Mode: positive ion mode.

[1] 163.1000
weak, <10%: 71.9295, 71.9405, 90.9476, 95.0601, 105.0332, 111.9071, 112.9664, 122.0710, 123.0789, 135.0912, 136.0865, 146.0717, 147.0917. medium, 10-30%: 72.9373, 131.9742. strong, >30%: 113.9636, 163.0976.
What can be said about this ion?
Not annotated. RT = 8.7 min

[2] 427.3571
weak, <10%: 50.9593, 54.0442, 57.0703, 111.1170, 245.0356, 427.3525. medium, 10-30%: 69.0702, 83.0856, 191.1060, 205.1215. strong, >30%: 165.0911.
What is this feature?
Composition C29H47O2+; not identified further. Likely class: Prenol lipids. RT = 8.7 min.
Assigned peaks: m/z 427.3525 C29H47O2+ precursor | m/z 205.1215 C13H17O2+ | m/z 191.1060 C12H15O2+ | m/z 165.0911 C10H13O2+ | m/z 111.1170 C8H15+ | m/z 83.0856 C6H11+ | m/z 69.0702 C5H9+ | m/z 57.0703 C4H9+

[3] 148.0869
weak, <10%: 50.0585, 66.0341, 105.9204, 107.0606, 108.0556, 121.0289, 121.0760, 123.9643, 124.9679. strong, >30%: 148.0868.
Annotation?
Composition C8H10N3+; not identified further. RT = 9.2 min.
Assigned peaks: m/z 148.0868 C8H10N3+ precursor | m/z 121.0760 C7H9N2+ | m/z 108.0556 C5H6N3+ | m/z 107.0606 C6H7N2+ | m/z 66.0341 C4H4N+

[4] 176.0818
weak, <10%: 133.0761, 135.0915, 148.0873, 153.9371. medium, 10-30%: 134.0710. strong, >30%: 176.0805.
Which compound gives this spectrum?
Composition C9H10N3O+; not identified further. RT = 9.3 min.
Assigned peaks: m/z 176.0805 C9H10N3O+ precursor | m/z 148.0873 C8H10N3+ | m/z 134.0710 C7H8N3+ | m/z 133.0761 C8H9N2+

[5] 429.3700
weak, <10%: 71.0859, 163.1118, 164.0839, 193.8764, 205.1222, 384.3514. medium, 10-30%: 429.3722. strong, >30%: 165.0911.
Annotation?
Composition C29H49O2+; not identified further. Likely class: Prenol lipids. RT = 10.0 min.
Structure candidates for C29H48O2 [M+H]+, most likely first: Cc1c(C)c2c(c(C)c1O)CCC(C)(C=CCC(C)CCCC(C)CCCC(C)C)O2 (26%) | not listed (74%)
Assigned peaks: m/z 429.3722 C29H49O2+ precursor | m/z 205.1222 C13H17O2+ | m/z 165.0911 C10H13O2+ | m/z 163.1118 C11H15O+ | m/z 71.0859 C5H11+

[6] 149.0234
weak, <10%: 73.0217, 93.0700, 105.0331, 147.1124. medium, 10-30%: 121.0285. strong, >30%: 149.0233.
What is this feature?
Composition C8H5O3+; not identified further. RT = 9.7 min.
Assigned peaks: m/z 149.0233 C8H5O3+ precursor | m/z 121.0285 C7H5O2+ | m/z 105.0331 C7H5O+

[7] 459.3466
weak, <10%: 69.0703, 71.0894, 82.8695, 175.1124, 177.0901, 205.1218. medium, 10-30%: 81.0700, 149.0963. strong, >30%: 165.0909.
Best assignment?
Composition C29H47O4+; not identified further. Likely class: Prenol lipids. RT = 8.5 min.
Assigned peaks: m/z 205.1218 C13H17O2+ | m/z 177.0901 C11H13O2+ | m/z 175.1124 C12H15O+ | m/z 165.0909 C10H13O2+ | m/z 149.0963 C10H13O+ | m/z 81.0700 C6H9+ | m/z 69.0703 C5H9+

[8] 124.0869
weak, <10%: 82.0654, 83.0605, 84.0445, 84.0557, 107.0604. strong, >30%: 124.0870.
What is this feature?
Composition C6H10N3+; not identified further. Likely class: Diazines. RT = 9.3 min.
Assigned peaks: m/z 124.0870 C6H10N3+ precursor | m/z 107.0604 C6H7N2+ | m/z 84.0557 C3H6N3+ | m/z 83.0605 C4H7N2+ | m/z 82.0654 C5H8N+

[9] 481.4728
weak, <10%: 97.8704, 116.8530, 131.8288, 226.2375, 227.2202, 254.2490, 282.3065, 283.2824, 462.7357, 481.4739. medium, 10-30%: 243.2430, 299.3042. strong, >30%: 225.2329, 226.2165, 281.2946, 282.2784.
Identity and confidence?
Likely formula C30H60N2O2 ([M+H]+, ion C30H61N2O2+). RT = 9.7 min.
Structure candidates for C30H60N2O2 [M+H]+, most likely first: CCCCCCCCCCCCCCCC(=O)NCCNC(=O)CCCCCCCCCCC (in silico) (18%) | not listed (82%)
Assigned peaks: m/z 481.4739 C30H61N2O2+ precursor | m/z 282.2784 C18H36NO+ | m/z 281.2946 C18H37N2+ | m/z 243.2430 C14H31N2O+ | m/z 226.2165 C14H28NO+ | m/z 225.2329 C14H29N2+

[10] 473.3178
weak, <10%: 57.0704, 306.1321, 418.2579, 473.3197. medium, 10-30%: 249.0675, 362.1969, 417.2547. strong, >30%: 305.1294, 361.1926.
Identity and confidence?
Likely formula C29H45O3P ([M+H]+, ion C29H46O3P+). Likely class: Benzene and substituted derivatives. RT = 9.0 min.
Structure candidates for C29H45O3P [M+H]+, most likely first: CC(C)(C)c1ccc(OP(C)(=O)Oc2ccc(C(C)(C)C)cc2C(C)(C)C)c(C(C)(C)C)c1 (25%) | bis(2,4-ditert-butylphenyl) methyl phosphite, COP(Oc1ccc(C(C)(C)C)cc1C(C)(C)C)Oc1ccc(C(C)(C)C)cc1C(C)(C)C (14%) | Cc1cc(C(C)(C)C)c(OP(O)Oc2ccc(C(C)(C)C)cc2C(C)(C)C)c(C(C)(C)C)c1 (11%) | not listed (50%)
Assigned peaks: m/z 473.3197 C29H46O3P+ precursor | m/z 417.2547 C25H38O3P+ | m/z 361.1926 C21H30O3P+ | m/z 305.1294 C17H22O3P+ | m/z 249.0675 C13H14O3P+ | m/z 57.0704 C4H9+

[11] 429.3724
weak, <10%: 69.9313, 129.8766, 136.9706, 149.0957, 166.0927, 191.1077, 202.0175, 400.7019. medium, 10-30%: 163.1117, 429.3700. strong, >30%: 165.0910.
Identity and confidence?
Composition C29H49O2+; not identified further. RT = 9.6 min.
Assigned peaks: m/z 429.3700 C29H49O2+ precursor | m/z 191.1077 C12H15O2+ | m/z 165.0910 C10H13O2+ | m/z 163.1117 C11H15O+ | m/z 149.0957 C10H13O+

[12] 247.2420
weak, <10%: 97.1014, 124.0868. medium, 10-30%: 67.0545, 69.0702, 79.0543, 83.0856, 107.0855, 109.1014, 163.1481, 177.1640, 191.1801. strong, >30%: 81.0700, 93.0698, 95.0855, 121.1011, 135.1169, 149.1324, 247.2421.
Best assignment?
Composition C18H31+; not identified further. RT = 8.3 min.
Assigned peaks: m/z 247.2421 C18H31+ precursor | m/z 191.1801 C14H23+ | m/z 177.1640 C13H21+ | m/z 163.1481 C12H19+ | m/z 149.1324 C11H17+ | m/z 135.1169 C10H15+ | m/z 121.1011 C9H13+ | m/z 109.1014 C8H13+ | m/z 107.0855 C8H11+ | m/z 97.1014 C7H13+ | m/z 95.0855 C7H11+ | m/z 93.0698 C7H9+ | m/z 83.0856 C6H11+ | m/z 81.0700 C6H9+ | m/z 79.0543 C6H7+ | m/z 69.0702 C5H9+ | m/z 67.0545 C5H7+

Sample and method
Organism or sample type: Rattus
MS platform: Q Exactive
Preparation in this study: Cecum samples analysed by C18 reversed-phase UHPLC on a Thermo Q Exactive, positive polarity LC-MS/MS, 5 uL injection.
Material: cecum
Method: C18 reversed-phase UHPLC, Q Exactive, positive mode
Data set: SEED - Rat Cecum
